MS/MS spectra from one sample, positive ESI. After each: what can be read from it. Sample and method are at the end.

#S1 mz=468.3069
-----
86.098; 109
96.921; 84
104.108; 495
110.066; 111
125.001; 218
125.097; 115
127.006; 166
137.094; 84
140.063; 111
149.039; 99
166.055; 105
184.074; 999 = C5H15NO4P+
185.078; 225
231.092; 99
244.944; 99
260.849; 76
286.248; 80
296.923; 138
300.031; 88
310.919; 115
321.171; 103
329.266; 117
-----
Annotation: Fragments are those of a lysophosphatidylcholine. Mass fits LPC 14:0, C22H46NO7P, as [M+H]+. Retention 373 s.

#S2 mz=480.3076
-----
83.087; 106
93.069; 124 = C7H9+
95.086; 65 = C7H11+
97.062; 57
97.100; 88 = C7H13+
104.108; 63 = C5H14NO+
107.089; 69
109.100; 118 = C8H13+
121.102; 208 = C9H13+
125.104; 61
135.109; 57
163.149; 62 = C12H19+
184.079; 57
191.180; 62 = C14H23+
223.207; 65 = C15H27O+
308.292; 72
337.098; 62
338.274; 96
339.288; 999 = C21H39O3+
339.656; 67
340.294; 138
341.291; 102
-----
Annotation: Ion formula C23H47NO7P+; adduct and structure open. Likely class: Glycerophospholipids. Retention 404 s.

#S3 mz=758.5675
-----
127.872; 77
138.052; 71
168.064; 71
184.072; 999 = C5H15NO4P+
186.080; 66
200.144; 84 = C14H18N+
264.270; 73 = C18H34N+
341.307; 61
350.977; 65
363.294; 72
365.276; 120
366.127; 105
374.990; 61
421.181; 70
466.262; 64
508.289; 62
520.499; 60
524.301; 59
526.276; 166
527.292; 112
544.335; 69
651.319; 65
-----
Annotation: Likely formula C42H80NO8P ([M+H]+, ion C42H81NO8P+). Likely class: Glycerophospholipids. Retention 444 s.

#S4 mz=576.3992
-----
55.974; 107
86.097; 120 = C5H12N+
104.106; 136 = C5H14NO+
105.105; 165
105.122; 138
124.999; 138 = C2H6O4P+
128.052; 102
140.066; 167
180.940; 111
184.073; 999 = C5H15NO4P+
185.069; 127 = C8H11NO4+•
199.038; 127 = C12H7O3+
212.104; 125 = C7H19NO4P+
235.904; 107
240.099; 136 = C8H19NO5P+
263.121; 107
297.253; 147
319.222; 191
343.226; 116 = C15H36O6P+
409.284; 125
507.246; 120
576.404; 167 = C30H59NO7P+ precursor
-----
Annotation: [M+H]+ of LPC 22:2, C30H58NO7P (rule-based lipid annotation). The chain is known only by its carbons and double bonds. Retention 465 s.

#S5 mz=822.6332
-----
86.096; 57 = C5H12N+
124.997; 63
146.983; 123
184.073; 999 = C5H15NO4P+
185.077; 132
186.076; 72
195.006; 59
238.178; 54
276.042; 55 = C13H11NO4P+
536.848; 58
613.549; 52
699.445; 54
755.541; 78
759.527; 107
761.536; 74
763.564; 76 = C45H80O7P+ (loss of C3H9N)
765.497; 68
804.508; 58
819.601; 116
820.003; 51
820.613; 54
822.625; 59
-----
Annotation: Lipid PC O-40:5 (C48H88NO7P, [M+H]+); chains and positions are not fixed. Retention 539 s.

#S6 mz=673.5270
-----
87.099; 69
95.086; 70 = C7H11+
95.918; 85
98.111; 81
109.109; 64
125.000; 66 = C2H6O4P+
127.113; 90
137.068; 69
138.056; 90 = C7H8NO2+
184.073; 999 = C5H15NO4P+
184.106; 175
185.076; 158
190.014; 70
203.877; 73
218.910; 65
224.888; 74
473.302; 71 = C25H46O6P+
489.381; 74 = C26H54N2O4P+
512.264; 69
613.506; 86 = C35H70N2O4P+ (loss of C2H4O2)
619.523; 70
639.442; 74
-----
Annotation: Lipid: SM 32:2;O2 (C37H73N2O6P, [M+H]+). Retention 555 s.

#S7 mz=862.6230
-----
252.267; 49 = C17H34N+
264.268; 659 = C18H34N+
265.269; 170
282.280; 157 = C18H36NO+
490.491; 53
502.497; 191 = C34H64NO+
503.509; 72
504.509; 83
520.508; 999 = C34H66NO2+
521.510; 506
522.519; 68
683.568; 48
844.614; 160 = C46H86NO12+ (loss of H2O)
845.612; 65
846.615; 45
-----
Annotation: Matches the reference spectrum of Hex2Cer 18:1;O2/16:0: C46H87NO13, ion [M+H]+. Double-bond positions are not determined. Class: dihexosylceramide. Retention 622 s.

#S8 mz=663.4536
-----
87.044; 61
125.075; 71
190.023; 63
226.952; 118
236.980; 56
285.126; 58
358.176; 62
360.897; 58
383.140; 61 = C22H24O4P+
439.206; 285 = C26H32O4P+
495.266; 999 = C30H40O4P+
495.326; 61
496.270; 375
497.272; 124
551.328; 997 = C34H48O4P+
552.335; 301 = C34H49O4P+•
555.458; 57
607.388; 545 = C38H56O4P+ (loss of C4H8)
608.398; 112 = C38H57O4P+•
609.399; 121
661.442; 58
663.450; 117 = C42H64O4P+ precursor
-----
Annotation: [M+H]+ of C42H63O4P. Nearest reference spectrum Tris(2,4-di-tert-butylphenyl)phosphate, CC(C)(C)c1ccc(OP(=O)(Oc2ccc(C(C)(C)C)cc2C(C)(C)C)Oc2ccc(C(C)(C)C)cc2C(C)(C)C)c(C(C)(C)C)c1; the fit is partial, so an isomer is as likely. (Organic phosphoric acids and derivatives). Retention 758 s.

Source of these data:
Organism or sample type: Homo sapiens
Instrument: maXis
Preparation in this study: Sputum thawed, extracted with ethyl acetate/methanol or ethanol, diluted in methanol with ampicillin standard; UPLC Kinetex C18 column, 0.1% formic acid water/acetonitrile gradient, Bruker maXis impact qTOF.
Sample: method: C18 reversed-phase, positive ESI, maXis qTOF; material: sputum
Dataset: Cross Sectional CF Sputum Samples
Accession: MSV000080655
